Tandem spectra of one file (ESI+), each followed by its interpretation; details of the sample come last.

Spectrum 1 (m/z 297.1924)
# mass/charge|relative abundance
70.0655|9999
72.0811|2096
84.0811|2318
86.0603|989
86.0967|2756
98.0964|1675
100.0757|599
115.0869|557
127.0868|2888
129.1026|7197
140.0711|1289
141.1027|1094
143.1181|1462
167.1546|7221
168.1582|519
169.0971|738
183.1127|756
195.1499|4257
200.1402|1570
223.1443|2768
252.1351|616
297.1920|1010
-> C14H25N4O3+; most likely C14H24N4O3 as [M+H]+. No structure assigned. Likely class: Carboxylic acids and derivatives. Confidence 0.96. Elutes at 1.0 min.
Fragment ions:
  70.0655 C4H8N+
  72.0811 C4H10N+
  84.0811 C5H10N+
  86.0603 C4H8NO+
  86.0967 C5H12N+
  98.0964 C6H12N+
  100.0757 C5H10NO+
  115.0869 C5H11N2O+
  127.0868 C6H11N2O+
  129.1026 C6H13N2O+
  140.0711 C7H10NO2+
  141.1027 C7H13N2O+
  143.1181 C7H15N2O+
  167.1546 C10H19N2+
  169.0971 C8H13N2O2+
  183.1127 C9H15N2O2+
  195.1499 C11H19N2O+
  200.1402 C9H18N3O2+ loss of C5H7NO
  223.1443 C12H19N2O2+ loss of C2H6N2O
  252.1351 C12H18N3O3+ loss of C2H7N
  297.1920 C14H25N4O3+ precursor

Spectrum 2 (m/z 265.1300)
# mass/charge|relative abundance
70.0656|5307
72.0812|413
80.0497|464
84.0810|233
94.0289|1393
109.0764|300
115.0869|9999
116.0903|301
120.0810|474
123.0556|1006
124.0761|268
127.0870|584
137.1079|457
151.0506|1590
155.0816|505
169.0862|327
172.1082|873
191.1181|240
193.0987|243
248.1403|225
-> C12H17N4O3+; most likely C12H16N4O3 as [M+H]+. No structure assigned. Likely class: Carboxylic acids and derivatives. Confidence 0.96. Elutes at 1.0 min.
Fragment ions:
  70.0656 C4H8N+
  72.0812 C4H10N+
  80.0497 C5H6N+
  94.0289 C5H4NO+
  115.0869 C5H11N2O+
  120.0810 C8H10N+
  123.0556 C6H7N2O+
  127.0870 C6H11N2O+
  137.1079 C8H13N2+
  151.0506 C7H7N2O2+
  155.0816 C7H11N2O2+
  172.1082 C7H14N3O2+ loss of C5H3NO

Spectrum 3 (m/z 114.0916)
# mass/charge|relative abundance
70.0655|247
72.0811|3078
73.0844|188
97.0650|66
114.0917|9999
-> Composition C6H12NO+; not identified further. Confidence 0.99. Elutes at 1.0 min.
Fragment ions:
  70.0655 C4H8N+ loss of C2H4O
  72.0811 C4H10N+ loss of C2H2O
  114.0917 C6H12NO+ precursor

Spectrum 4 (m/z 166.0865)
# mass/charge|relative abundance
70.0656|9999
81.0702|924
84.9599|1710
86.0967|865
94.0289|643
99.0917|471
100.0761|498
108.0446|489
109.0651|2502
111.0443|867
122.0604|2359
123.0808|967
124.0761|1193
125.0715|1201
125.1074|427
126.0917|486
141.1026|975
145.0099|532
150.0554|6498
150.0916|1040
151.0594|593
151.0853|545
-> Composition C9H12NO2+; not identified further. Confidence 0.99. Elutes at 1.0 min.
Fragment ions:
  70.0656 C4H8N+ loss of C5H4O2
  81.0702 C6H9+ loss of C3H3NO2
  94.0289 C5H4NO+ loss of C4H8O
  100.0761 C5H10NO+ loss of C4H2O
  108.0446 C6H6NO+ loss of C3H6O
  109.0651 C7H9O+ loss of C2H3NO
  111.0443 C6H7O2+ loss of C3H5N
  122.0604 C7H8NO+ loss of C2H4O
  124.0761 C7H10NO+ loss of C2H2O
  150.0554 C8H8NO2+ loss of CH4

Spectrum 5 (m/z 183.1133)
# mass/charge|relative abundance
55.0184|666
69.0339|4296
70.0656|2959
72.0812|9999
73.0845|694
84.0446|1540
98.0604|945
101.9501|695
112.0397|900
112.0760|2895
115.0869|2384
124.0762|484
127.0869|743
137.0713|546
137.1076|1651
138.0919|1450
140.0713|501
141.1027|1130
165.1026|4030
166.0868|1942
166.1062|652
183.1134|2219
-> Composition C9H15N2O2+; not identified further. Confidence 0.99. Elutes at 1.0 min.
Fragment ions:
  55.0184 C3H3O+
  69.0339 C4H5O+
  70.0656 C4H8N+
  72.0812 C4H10N+
  84.0446 C4H6NO+ loss of C5H9NO
  98.0604 C5H8NO+ loss of C4H7NO
  112.0397 C5H6NO2+ loss of C4H9N
  112.0760 C6H10NO+ loss of C3H5NO
  115.0869 C5H11N2O+ loss of C4H4O
  124.0762 C7H10NO+ loss of C2H5NO
  127.0869 C6H11N2O+ loss of C3H4O
  137.0713 C7H9N2O+ loss of C2H6O
  137.1076 C8H13N2+ loss of CH2O2
  138.0919 C8H12NO+ loss of CH3NO
  140.0713 C7H10NO2+ loss of C2H5N
  141.1027 C7H13N2O+ loss of C2H2O
  165.1026 C9H13N2O+ loss of H2O
  166.0868 C9H12NO2+ loss of NH3
  183.1134 C9H15N2O2+ precursor

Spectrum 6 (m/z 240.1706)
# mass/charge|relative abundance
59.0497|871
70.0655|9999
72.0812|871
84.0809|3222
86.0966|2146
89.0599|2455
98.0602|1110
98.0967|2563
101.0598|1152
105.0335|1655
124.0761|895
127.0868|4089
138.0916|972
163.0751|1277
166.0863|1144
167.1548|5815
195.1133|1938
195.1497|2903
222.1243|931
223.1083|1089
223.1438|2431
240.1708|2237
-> Composition C12H22N3O2+; not identified further. Confidence 0.99. Elutes at 1.1 min.
Fragment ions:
  59.0497 C3H7O+
  70.0655 C4H8N+
  72.0812 C4H10N+
  84.0809 C5H10N+
  86.0966 C5H12N+
  98.0602 C5H8NO+
  98.0967 C6H12N+
  101.0598 C5H9O2+
  105.0335 C7H5O+
  124.0761 C7H10NO+
  127.0868 C6H11N2O+
  138.0916 C8H12NO+
  166.0863 C9H12NO2+ loss of C3H10N2
  167.1548 C10H19N2+ loss of C2H3NO2
  195.1133 C10H15N2O2+ loss of C2H7N
  195.1497 C11H19N2O+ loss of CH3NO
  223.1438 C12H19N2O2+ loss of NH3
  240.1708 C12H22N3O2+ precursor

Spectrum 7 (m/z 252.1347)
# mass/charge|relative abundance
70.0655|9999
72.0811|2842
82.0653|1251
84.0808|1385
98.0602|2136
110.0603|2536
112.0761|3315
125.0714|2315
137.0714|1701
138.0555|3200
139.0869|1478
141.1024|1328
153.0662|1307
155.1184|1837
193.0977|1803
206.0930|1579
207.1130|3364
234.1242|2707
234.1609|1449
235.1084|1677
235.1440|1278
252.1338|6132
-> C12H18N3O3+; most likely C12H17N3O3 as [M+H]+. No structure assigned. Confidence 0.84. Elutes at 1.1 min.
Fragment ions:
  70.0655 C4H8N+
  72.0811 C4H10N+
  82.0653 C5H8N+
  84.0808 C5H10N+
  98.0602 C5H8NO+
  110.0603 C6H8NO+
  112.0761 C6H10NO+
  125.0714 C6H9N2O+
  137.0714 C7H9N2O+
  138.0555 C7H8NO2+
  139.0869 C7H11N2O+
  141.1024 C7H13N2O+
  153.0662 C7H9N2O2+ loss of C5H9NO
  155.1184 C8H15N2O+ loss of C4H3NO2
  193.0977 C10H13N2O2+ loss of C2H5NO
  206.0930 C10H12N3O2+ loss of C2H6O
  207.1130 C11H15N2O2+ loss of CH3NO
  234.1242 C12H16N3O2+ loss of H2O
  235.1084 C12H15N2O3+ loss of NH3
  252.1338 C12H18N3O3+ precursor

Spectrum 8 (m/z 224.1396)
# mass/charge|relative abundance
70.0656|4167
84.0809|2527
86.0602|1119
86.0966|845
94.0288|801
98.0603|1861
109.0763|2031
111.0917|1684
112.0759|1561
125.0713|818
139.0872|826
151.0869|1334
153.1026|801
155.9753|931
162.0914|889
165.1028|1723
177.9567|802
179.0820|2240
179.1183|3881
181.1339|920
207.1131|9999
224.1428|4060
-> Composition C11H18N3O2+; not identified further. Confidence 0.92. Elutes at 1.1 min.
Fragment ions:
  70.0656 C4H8N+
  84.0809 C5H10N+
  86.0602 C4H8NO+
  86.0966 C5H12N+
  94.0288 C5H4NO+
  98.0603 C5H8NO+
  109.0763 C6H9N2+
  111.0917 C6H11N2+
  112.0759 C6H10NO+
  125.0713 C6H9N2O+ loss of C5H9NO
  139.0872 C7H11N2O+ loss of C4H7NO
  151.0869 C8H11N2O+ loss of C3H7NO
  153.1026 C8H13N2O+ loss of C3H5NO
  162.0914 C10H12NO+ loss of CH6N2O
  165.1028 C9H13N2O+ loss of C2H5NO
  179.0820 C9H11N2O2+ loss of C2H7N
  179.1183 C10H15N2O+ loss of CH3NO
  181.1339 C10H17N2O+ loss of HNCO
  207.1131 C11H15N2O2+ loss of NH3

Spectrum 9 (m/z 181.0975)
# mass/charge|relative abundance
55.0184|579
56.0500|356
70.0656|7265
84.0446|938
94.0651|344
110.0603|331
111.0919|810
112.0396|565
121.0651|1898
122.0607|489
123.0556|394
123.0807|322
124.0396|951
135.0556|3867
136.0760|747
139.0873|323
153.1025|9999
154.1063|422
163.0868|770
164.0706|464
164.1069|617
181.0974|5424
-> Composition C9H13N2O2+; not identified further. Confidence 0.99. Elutes at 1.1 min.
Fragment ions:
  55.0184 C3H3O+
  70.0656 C4H8N+
  84.0446 C4H6NO+ loss of C5H7NO
  111.0919 C6H11N2+ loss of C3H2O2
  112.0396 C5H6NO2+ loss of C4H7N
  121.0651 C8H9O+ loss of CH4N2O
  122.0607 C7H8NO+ loss of C2H5NO
  124.0396 C6H6NO2+ loss of C3H7N
  135.0556 C7H7N2O+ loss of C2H6O
  136.0760 C8H10NO+ loss of CH3NO
  153.1025 C8H13N2O+ loss of CO
  163.0868 C9H11N2O+ loss of H2O
  164.0706 C9H10NO2+ loss of NH3
  181.0974 C9H13N2O2+ precursor

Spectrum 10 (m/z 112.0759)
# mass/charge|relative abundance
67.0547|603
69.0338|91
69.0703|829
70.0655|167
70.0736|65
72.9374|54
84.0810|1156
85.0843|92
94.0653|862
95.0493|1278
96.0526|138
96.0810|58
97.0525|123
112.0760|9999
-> Composition C6H10NO+; not identified further. Confidence 1.00. Elutes at 1.1 min.
Fragment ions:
  67.0547 C5H7+ loss of CH3NO
  69.0338 C4H5O+ loss of C2H5N
  69.0703 C5H9+ loss of HNCO
  70.0655 C4H8N+ loss of C2H2O
  84.0810 C5H10N+ loss of CO
  94.0653 C6H8N+ loss of H2O
  95.0493 C6H7O+ loss of NH3
  112.0760 C6H10NO+ precursor

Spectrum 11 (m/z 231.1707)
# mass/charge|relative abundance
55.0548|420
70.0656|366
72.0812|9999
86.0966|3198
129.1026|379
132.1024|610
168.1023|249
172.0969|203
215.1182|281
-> C11H23N2O3+; most likely C11H22N2O3 as [M+H]+. No structure assigned. Confidence 0.98. Elutes at 1.1 min.
Structure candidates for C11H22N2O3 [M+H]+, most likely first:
  Valylleucine, CC(C)CC(NC(=O)C(N)C(C)C)C(=O)O: 0.08
  ValylIsoleucine, CCC(C)C(NC(=O)C(N)C(C)C)C(=O)O: 0.05
  something else: 0.87
Fragment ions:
  55.0548 C4H7+
  72.0812 C4H10N+
  86.0966 C5H12N+
  132.1024 C6H14NO2+ loss of C5H9NO

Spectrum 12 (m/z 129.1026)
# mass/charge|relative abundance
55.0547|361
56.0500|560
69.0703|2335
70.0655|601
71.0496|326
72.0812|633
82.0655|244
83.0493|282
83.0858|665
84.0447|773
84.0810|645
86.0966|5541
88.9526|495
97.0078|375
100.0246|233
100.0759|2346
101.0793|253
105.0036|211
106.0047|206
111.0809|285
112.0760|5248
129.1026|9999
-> Composition C6H13N2O+; not identified further. Confidence 1.00. Elutes at 1.1 min.
Fragment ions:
  55.0547 C4H7+ loss of C2H6N2O
  56.0500 C3H6N+ loss of C3H7NO
  69.0703 C5H9+ loss of CH4N2O
  70.0655 C4H8N+ loss of C2H5NO
  71.0496 C4H7O+ loss of C2H6N2
  72.0812 C4H10N+ loss of C2H3NO
  82.0655 C5H8N+ loss of CH5NO
  83.0493 C5H7O+ loss of CH6N2
  84.0447 C4H6NO+ loss of C2H7N
  84.0810 C5H10N+ loss of CH3NO
  86.0966 C5H12N+ loss of HNCO
  100.0759 C5H10NO+ loss of CH3N
  112.0760 C6H10NO+ loss of NH3
  129.1026 C6H13N2O+ precursor

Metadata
Organism or sample type: Homo sapiens
Instrument: Q Exactive
Study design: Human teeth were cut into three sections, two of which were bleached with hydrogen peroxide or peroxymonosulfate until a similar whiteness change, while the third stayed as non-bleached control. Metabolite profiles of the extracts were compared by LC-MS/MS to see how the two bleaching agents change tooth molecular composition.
Material: tooth crown (enamel and dentin)
Method: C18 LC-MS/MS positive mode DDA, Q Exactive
Treatment: hydrogen peroxide bleaching
Study: phase 3 300 human teeth samples
Tags: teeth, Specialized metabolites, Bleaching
